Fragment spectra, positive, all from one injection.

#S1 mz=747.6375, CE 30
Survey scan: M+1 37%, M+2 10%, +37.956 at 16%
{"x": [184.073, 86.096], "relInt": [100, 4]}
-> Fragments are those of a sphingomyelin. Mass fits SM 37:0;O2, C42H87N2O6P, as [M+H]+. tR 15.0 min.
Fragment ions: m/z 184.073 C5H15NO4P+

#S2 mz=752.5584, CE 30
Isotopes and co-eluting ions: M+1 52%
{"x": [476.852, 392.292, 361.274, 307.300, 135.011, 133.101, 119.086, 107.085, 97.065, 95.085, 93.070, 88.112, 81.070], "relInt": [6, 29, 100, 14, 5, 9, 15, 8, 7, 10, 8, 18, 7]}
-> The ion is C43H79NO7P+. Class: Glycerophospholipids. Confidence 1.00. tR 14.9 min.
Fragment ions: m/z 392.292 C20H43NO4P+; m/z 361.274 C23H37O3+; m/z 133.101 C10H13+; m/z 119.086 C9H11+; m/z 107.085 C8H11+; m/z 97.065 C6H9O+; m/z 95.085 C7H11+; m/z 93.070 C7H9+; m/z 88.112 C5H14N+; m/z 81.070 C6H9+

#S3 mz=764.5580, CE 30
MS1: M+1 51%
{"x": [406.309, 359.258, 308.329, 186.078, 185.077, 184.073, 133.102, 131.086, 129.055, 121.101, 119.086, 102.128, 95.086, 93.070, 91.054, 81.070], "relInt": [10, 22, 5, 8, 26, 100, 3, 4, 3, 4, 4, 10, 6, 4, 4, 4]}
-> [M+H]+ of PC O-36:6, C44H78NO7P (rule-based lipid annotation). tR 15.0 min.
Fragment ions: m/z 406.309 C28H40NO+; m/z 359.258 C23H35O3+; m/z 184.073 C5H15NO4P+; m/z 121.101 C9H13+; m/z 102.128 C6H16N+; m/z 95.086 C7H11+; m/z 93.070 C7H9+

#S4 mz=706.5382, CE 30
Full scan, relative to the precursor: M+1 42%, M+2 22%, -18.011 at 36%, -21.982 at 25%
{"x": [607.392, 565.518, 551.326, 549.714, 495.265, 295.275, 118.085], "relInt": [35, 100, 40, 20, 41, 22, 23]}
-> PE 33:0, C38H76NO8P, [M+H]+; phosphatidylethanolamine by its class-specific fragments. tR 15.0 min.
Fragment ions: m/z 565.518 C36H69O4+

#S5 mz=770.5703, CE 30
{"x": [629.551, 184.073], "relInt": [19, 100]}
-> The ion is C43H81NO8P+. Class: Glycerophospholipids. Confidence 1.00. tR 14.9 min.
Fragment ions: m/z 629.551 C41H73O4+; m/z 184.073 C5H15NO4P+

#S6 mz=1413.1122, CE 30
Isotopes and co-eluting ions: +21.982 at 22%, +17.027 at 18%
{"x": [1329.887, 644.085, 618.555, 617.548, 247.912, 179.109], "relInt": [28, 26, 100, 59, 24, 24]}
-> Unknown. tR 15.0 min.

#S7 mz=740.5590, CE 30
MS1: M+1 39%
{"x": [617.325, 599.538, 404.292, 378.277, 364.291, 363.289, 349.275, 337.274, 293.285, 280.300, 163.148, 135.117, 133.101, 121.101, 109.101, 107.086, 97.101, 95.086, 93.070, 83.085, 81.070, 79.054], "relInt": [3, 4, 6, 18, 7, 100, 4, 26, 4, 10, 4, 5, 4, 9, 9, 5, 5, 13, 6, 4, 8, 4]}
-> The ion is C42H79NO7P+. Class: Glycerophospholipids. Confidence 1.00. tR 15.0 min.
Fragment ions: m/z 599.538 C40H71O3+; m/z 404.292 C21H43NO4P+; m/z 363.289 C23H39O3+; m/z 280.300 C19H38N+; m/z 135.117 C10H15+; m/z 121.101 C9H13+; m/z 109.101 C8H13+; m/z 107.086 C8H11+; m/z 97.101 C7H13+; m/z 95.086 C7H11+; m/z 93.070 C7H9+; m/z 81.070 C6H9+

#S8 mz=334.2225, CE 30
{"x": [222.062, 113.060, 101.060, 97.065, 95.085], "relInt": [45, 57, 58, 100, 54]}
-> The ion is C16H32NO6+. Confidence 0.90. tR 15.0 min.
Fragment ions: m/z 113.060 C6H9O2+; m/z 101.060 C5H9O2+; m/z 97.065 C6H9O+; m/z 95.085 C7H11+

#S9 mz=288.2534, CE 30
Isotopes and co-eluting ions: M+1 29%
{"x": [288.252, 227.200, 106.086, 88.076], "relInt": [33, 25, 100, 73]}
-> Lauryl diethanolamide, CCCCCCCCCCCC(=O)N(CCO)CCO or a close isomer (C16H33NO3, [M+H]+). Class: Fatty Acyls. Confidence 0.99. tR 15.0 min.
Fragment ions: m/z 288.252 C16H34NO3+ (precursor); m/z 227.200 C14H27O2+; m/z 106.086 C4H12NO2+; m/z 88.076 C4H10NO+
Ranked candidates for C16H33NO3 [M+H]+: 16% Lauryl diethanolamide, CCCCCCCCCCCC(=O)N(CCO)CCO; 84% other

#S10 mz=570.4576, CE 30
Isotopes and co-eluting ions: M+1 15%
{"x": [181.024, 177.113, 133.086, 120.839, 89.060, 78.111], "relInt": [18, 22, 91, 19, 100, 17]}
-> Likely formula C29H60O9 ([M+NH4]+, ion C29H64NO9+). Class: Organooxygen compounds. Confidence 0.92. tR 15.0 min.
Fragment ions: m/z 133.086 C6H13O3+; m/z 89.060 C4H9O2+
Ranked candidates for C29H60O9 [M+NH4]+: 26% CCCCCCCCCCCC(C)OCCOCCOCCOCCOCCOCCOCCOCCO; 14% CCCCCCCCCCCCCOCCOCCOCCOCCOCCOCCOCCOCCO; 4% CCCCCCCCCCC(CC)OCCOCCOCCOCCOCCOCCOCCOCCO (in silico); 3% CCCCCCC(CCCCCC)OCCOCCOCCOCCOCCOCCOCCOCCO (in silico); 53% other

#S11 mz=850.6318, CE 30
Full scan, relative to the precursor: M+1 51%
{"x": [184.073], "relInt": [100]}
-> Likely formula C49H88NO8P ([M+H]+, ion C49H89NO8P+). Class: Glycerophospholipids. Confidence 0.93. tR 15.0 min.
Fragment ions: m/z 184.073 C5H15NO4P+

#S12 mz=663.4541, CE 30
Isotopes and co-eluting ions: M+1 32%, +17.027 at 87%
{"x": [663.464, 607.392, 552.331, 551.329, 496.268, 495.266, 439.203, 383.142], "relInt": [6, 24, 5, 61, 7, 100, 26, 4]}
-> Tris(2,4-di-tert-butylphenyl)phosphate, C42H63O4P, [M+H]+, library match (level 2). SMILES CC(C)(C)c1ccc(OP(=O)(Oc2ccc(C(C)(C)C)cc2C(C)(C)C)Oc2ccc(C(C)(C)C)cc2C(C)(C)C)c(C(C)(C)C)c1. Belongs to Organic acids and derivatives > Organic phosphoric acids and derivatives. tR 15.0 min.
Fragment ions: m/z 551.329 C34H48O4P+; m/z 495.266 C30H40O4P+; m/z 439.203 C26H32O4P+

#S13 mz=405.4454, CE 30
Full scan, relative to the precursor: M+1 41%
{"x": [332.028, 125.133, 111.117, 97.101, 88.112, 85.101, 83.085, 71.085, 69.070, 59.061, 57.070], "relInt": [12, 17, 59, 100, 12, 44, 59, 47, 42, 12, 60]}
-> Formula only (level 4): ion C29H57+; adduct uncertain. tR 14.9 min.
Fragment ions: m/z 125.133 C9H17+; m/z 111.117 C8H15+; m/z 97.101 C7H13+; m/z 85.101 C6H13+; m/z 83.085 C6H11+; m/z 71.085 C5H11+; m/z 69.070 C5H9+; m/z 57.070 C4H9+

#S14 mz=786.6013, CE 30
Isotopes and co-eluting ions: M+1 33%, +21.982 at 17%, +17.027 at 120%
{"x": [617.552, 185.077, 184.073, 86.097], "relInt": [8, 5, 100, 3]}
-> Level 3: PC 36:2 | C44H84NO8P | [M+H]+. tR 15.0 min.
Fragment ions: m/z 184.073 C5H15NO4P+

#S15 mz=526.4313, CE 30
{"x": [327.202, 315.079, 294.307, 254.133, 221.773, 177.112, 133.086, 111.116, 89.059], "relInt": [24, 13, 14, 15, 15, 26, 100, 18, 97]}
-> Likely formula C27H56O8 ([M+NH4]+, ion C27H60NO8+). Class: Organooxygen compounds. Confidence 0.95. tR 15.0 min.
Fragment ions: m/z 111.116 C8H15+
Ranked candidates for C27H56O8 [M+NH4]+: 19% CCCCCCCCCCCCCOCCOCCOCCOCCOCCOCCOCCO; 10% CCCCCCCCCCCC(C)OCCOCCOCCOCCOCCOCCOCCO (in silico); 71% other

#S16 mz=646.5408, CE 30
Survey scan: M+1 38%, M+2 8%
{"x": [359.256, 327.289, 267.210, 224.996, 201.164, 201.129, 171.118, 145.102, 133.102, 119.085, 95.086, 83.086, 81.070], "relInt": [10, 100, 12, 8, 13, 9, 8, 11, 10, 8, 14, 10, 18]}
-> Likely formula C40H68O5 ([M+NH4]+, ion C40H72NO5+). Class: Glycerolipids. Confidence 0.95. tR 15.0 min.
Fragment ions: m/z 327.289 C20H39O3+; m/z 267.210 C20H27+; m/z 201.164 C15H21+; m/z 145.102 C11H13+; m/z 133.102 C10H13+; m/z 119.085 C9H11+; m/z 95.086 C7H11+; m/z 83.086 C6H11+; m/z 81.070 C6H9+

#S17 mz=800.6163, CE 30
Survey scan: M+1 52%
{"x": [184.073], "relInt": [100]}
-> Likely formula C45H86NO8P ([M+H]+, ion C45H87NO8P+). Class: Glycerophospholipids. Confidence 0.98. tR 15.0 min.
Fragment ions: m/z 184.073 C5H15NO4P+

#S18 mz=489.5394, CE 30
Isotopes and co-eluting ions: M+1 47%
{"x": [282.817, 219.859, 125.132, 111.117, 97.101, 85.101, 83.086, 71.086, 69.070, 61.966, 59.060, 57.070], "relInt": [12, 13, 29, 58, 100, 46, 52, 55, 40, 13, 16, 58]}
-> Precursor ion composition C35H69+; no structure assigned. tR 15.0 min.
Fragment ions: m/z 125.132 C9H17+; m/z 111.117 C8H15+; m/z 97.101 C7H13+; m/z 85.101 C6H13+; m/z 83.086 C6H11+; m/z 71.086 C5H11+; m/z 69.070 C5H9+; m/z 57.070 C4H9+

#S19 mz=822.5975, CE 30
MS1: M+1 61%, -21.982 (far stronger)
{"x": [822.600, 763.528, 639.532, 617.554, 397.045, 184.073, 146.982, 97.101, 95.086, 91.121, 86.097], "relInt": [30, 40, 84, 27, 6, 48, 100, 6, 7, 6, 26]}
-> Best ion formula, uncertain: C45H86NNaO8P+. tR 15.0 min.
Fragment ions: m/z 822.600 C45H86NNaO8P+ (precursor); m/z 146.982 C2H5NaO4P+; m/z 97.101 C7H13+; m/z 95.086 C7H11+; m/z 86.097 C5H12N+

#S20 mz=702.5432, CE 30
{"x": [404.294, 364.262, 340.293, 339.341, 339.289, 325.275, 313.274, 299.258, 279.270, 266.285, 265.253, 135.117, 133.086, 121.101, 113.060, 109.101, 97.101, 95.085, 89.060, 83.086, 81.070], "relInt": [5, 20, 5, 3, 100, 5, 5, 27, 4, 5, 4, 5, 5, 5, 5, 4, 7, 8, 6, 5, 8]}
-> The ion is C39H77NO7P+. Class: Glycerophospholipids. Confidence 1.00. tR 14.9 min.
Fragment ions: m/z 364.262 C25H34NO+; m/z 339.289 C21H39O3+; m/z 299.258 C18H35O3+; m/z 266.285 C18H36N+; m/z 135.117 C10H15+; m/z 121.101 C9H13+; m/z 113.060 C6H9O2+; m/z 109.101 C8H13+; m/z 97.101 C7H13+; m/z 95.085 C7H11+; m/z 83.086 C6H11+; m/z 81.070 C6H9+

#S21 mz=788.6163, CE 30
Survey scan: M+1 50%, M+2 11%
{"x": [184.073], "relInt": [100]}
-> Likely formula C44H86NO8P ([M+H]+, ion C44H87NO8P+). Class: Glycerophospholipids. Confidence 0.99. tR 15.0 min.
Fragment ions: m/z 184.073 C5H15NO4P+

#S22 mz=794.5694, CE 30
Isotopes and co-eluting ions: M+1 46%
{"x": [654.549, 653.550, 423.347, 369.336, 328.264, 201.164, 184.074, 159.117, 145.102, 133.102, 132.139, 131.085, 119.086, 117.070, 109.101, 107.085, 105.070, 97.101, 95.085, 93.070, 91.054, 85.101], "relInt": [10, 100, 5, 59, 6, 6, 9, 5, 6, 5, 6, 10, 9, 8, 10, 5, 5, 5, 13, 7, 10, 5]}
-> The ion is C45H81NO8P+. Class: Glycerophospholipids. Confidence 1.00. tR 15.0 min.
Fragment ions: m/z 653.550 C43H73O4+; m/z 423.347 C26H47O4+; m/z 369.336 C23H45O3+; m/z 201.164 C15H21+; m/z 184.074 C5H15NO4P+; m/z 159.117 C12H15+; m/z 145.102 C11H13+; m/z 133.102 C10H13+; m/z 132.139 C7H18NO+; m/z 131.085 C10H11+; m/z 119.086 C9H11+; m/z 117.070 C9H9+; m/z 109.101 C8H13+; m/z 107.085 C8H11+; m/z 105.070 C8H9+; m/z 97.101 C7H13+; m/z 95.085 C7H11+; m/z 93.070 C7H9+; m/z 91.054 C7H7+; m/z 85.101 C6H13+

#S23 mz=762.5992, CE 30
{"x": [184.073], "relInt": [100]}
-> Likely formula C42H84NO8P ([M+H]+, ion C42H85NO8P+). Class: Glycerophospholipids. Confidence 0.99. tR 14.9 min.
Fragment ions: m/z 184.073 C5H15NO4P+

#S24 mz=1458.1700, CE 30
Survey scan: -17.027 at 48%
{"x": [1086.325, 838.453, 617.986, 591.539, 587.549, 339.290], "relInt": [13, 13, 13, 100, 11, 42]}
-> No annotation. tR 15.0 min.

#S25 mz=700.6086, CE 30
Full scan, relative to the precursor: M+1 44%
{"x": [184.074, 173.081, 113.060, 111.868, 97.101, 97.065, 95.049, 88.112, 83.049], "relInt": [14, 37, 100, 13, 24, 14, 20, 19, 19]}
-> The ion is C41H82NO7+. Confidence 0.95. tR 15.0 min.
Fragment ions: m/z 173.081 C8H13O4+; m/z 113.060 C6H9O2+; m/z 97.101 C7H13+; m/z 97.065 C6H9O+; m/z 95.049 C6H7O+; m/z 83.049 C5H7O+

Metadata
Source: Caenorhabditis elegans
Acquired on: Thermo Orbitrap ID-X Tribrid
Run details: material: whole worms (day 1 adults); time: day 1 adult; genotype: wild type; medium: NGM plates with OP50, 51 mM NaCl; method: positive mode lipidomics, C18; sample source: C.Elegans tissue
Project: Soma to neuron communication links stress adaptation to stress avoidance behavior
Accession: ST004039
